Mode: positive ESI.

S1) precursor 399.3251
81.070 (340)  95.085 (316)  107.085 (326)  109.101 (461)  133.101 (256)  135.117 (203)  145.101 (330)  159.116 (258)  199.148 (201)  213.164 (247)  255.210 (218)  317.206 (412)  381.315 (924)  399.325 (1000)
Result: Ion formula C27H43O2+; adduct and structure open. Class: Steroids and steroid derivatives. Estimated probability 1.00. tR 264 s.
Annotated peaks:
- 399.325 = C27H43O2+ precursor
- 381.315 = C27H41O+
- 255.210 = C19H27+
- 213.164 = C16H21+
- 199.148 = C15H19+
- 159.116 = C12H15+
- 145.101 = C11H13+
- 135.117 = C10H15+
- 133.101 = C10H13+
- 109.101 = C8H13+
- 107.085 = C8H11+
- 95.085 = C7H11+
- 81.070 = C6H9+

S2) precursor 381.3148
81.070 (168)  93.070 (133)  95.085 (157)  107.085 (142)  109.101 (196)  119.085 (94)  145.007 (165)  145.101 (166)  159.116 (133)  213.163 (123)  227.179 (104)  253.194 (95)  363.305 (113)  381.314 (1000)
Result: Ion formula C27H41O+; adduct and structure open. Class: Steroids and steroid derivatives. Estimated probability 1.00. tR 265 s.
Annotated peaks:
- 381.314 = C27H41O+ precursor
- 363.305 = C27H39+
- 253.194 = C19H25+
- 227.179 = C17H23+
- 213.163 = C16H21+
- 159.116 = C12H15+
- 145.101 = C11H13+
- 119.085 = C9H11+
- 109.101 = C8H13+
- 107.085 = C8H11+
- 95.085 = C7H11+
- 93.070 = C7H9+
- 81.070 = C6H9+

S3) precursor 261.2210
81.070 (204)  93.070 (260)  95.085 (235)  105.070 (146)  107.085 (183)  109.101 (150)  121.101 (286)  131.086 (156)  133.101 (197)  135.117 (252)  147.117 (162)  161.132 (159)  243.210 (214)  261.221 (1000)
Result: Ion formula C18H29O+; adduct and structure open. Class: Fatty Acyls. Estimated probability 1.00. tR 262 s.
Annotated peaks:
- 261.221 = C18H29O+ precursor
- 243.210 = C18H27+
- 161.132 = C12H17+
- 147.117 = C11H15+
- 135.117 = C10H15+
- 133.101 = C10H13+
- 131.086 = C10H11+
- 121.101 = C9H13+
- 109.101 = C8H13+
- 107.085 = C8H11+
- 105.070 = C8H9+
- 95.085 = C7H11+
- 93.070 = C7H9+
- 81.070 = C6H9+

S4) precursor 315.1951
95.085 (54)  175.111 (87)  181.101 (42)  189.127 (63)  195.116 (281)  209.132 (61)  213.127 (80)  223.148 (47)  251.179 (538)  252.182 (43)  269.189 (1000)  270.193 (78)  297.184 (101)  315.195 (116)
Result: Ion formula C20H27O3+; adduct and structure open. Class: Prenol lipids. Estimated probability 1.00. tR 263 s.
Annotated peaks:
- 315.195 = C20H27O3+ precursor
- 297.184 = C20H25O2+
- 269.189 = C19H25O+
- 251.179 = C19H23+
- 223.148 = C17H19+
- 213.127 = C15H17O+
- 209.132 = C16H17+
- 195.116 = C15H15+
- 189.127 = C13H17O+
- 181.101 = C14H13+
- 175.111 = C12H15O+
- 95.085 = C7H11+

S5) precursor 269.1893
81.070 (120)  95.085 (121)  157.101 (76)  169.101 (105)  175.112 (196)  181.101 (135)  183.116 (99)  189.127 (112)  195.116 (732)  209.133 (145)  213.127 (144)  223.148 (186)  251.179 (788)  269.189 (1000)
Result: Ion formula C19H25O+; adduct and structure open. Estimated probability 1.00. tR 264 s.
Annotated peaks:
- 269.189 = C19H25O+ precursor
- 251.179 = C19H23+
- 223.148 = C17H19+
- 213.127 = C15H17O+
- 209.133 = C16H17+
- 195.116 = C15H15+
- 189.127 = C13H17O+
- 183.116 = C14H15+
- 181.101 = C14H13+
- 175.112 = C12H15O+
- 169.101 = C13H13+
- 157.101 = C12H13+
- 95.085 = C7H11+
- 81.070 = C6H9+

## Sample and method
Species: Mus musculus
MS platform: Q Exactive
Preparation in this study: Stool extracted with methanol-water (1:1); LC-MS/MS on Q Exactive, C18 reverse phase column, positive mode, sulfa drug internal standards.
Strain: C57BL/6N
Latitude and longitude as deposited: 42.06 N, 87.67 W
Method: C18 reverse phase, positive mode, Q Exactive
Sleep: ad libitum
Extract: methanol-water (1:1)
Treatment: MV
Material: stool
Time: surgery
Study: ONR Primary - Stool
